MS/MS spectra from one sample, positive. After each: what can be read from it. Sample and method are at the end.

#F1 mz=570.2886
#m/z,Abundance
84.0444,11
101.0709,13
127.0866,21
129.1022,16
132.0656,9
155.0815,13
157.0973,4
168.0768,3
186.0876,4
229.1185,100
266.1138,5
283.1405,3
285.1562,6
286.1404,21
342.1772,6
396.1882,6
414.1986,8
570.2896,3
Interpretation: Likely formula C24H39N7O9 ([M+H]+, ion C24H40N7O9+). Likely class: Polypeptides. (p = 0.99). tR 1.8 min.

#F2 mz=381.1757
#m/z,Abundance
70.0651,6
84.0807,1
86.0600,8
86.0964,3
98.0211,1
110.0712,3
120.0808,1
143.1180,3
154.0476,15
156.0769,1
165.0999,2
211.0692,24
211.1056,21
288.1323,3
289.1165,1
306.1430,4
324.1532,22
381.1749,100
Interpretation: Likely formula C15H26N4O6 ([M+Na]+, ion C15H26N4NaO6+). Likely class: Carboxylic acids and derivatives. This ion alone may not settle the call. (p = 0.92). tR 1.8 min.

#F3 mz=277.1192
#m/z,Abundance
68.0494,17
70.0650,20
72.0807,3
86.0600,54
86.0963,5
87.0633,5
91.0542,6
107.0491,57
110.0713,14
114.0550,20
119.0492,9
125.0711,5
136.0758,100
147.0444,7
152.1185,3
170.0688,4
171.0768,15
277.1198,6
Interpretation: The ion is C14H17N2O4+. Likely class: Carboxylic acids and derivatives. (p = 0.99). tR 1.9 min.

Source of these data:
Sample origin: Burkholderia
MS platform: Orbitrap ID-X
Study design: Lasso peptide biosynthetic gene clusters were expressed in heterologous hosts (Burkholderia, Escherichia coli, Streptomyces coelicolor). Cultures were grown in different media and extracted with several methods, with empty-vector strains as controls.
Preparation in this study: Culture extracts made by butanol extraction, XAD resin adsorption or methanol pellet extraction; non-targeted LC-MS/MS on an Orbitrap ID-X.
Sample: medium: 2S4G; method: Orbitrap ID-X LC-MS/MS; extract: butanol
Data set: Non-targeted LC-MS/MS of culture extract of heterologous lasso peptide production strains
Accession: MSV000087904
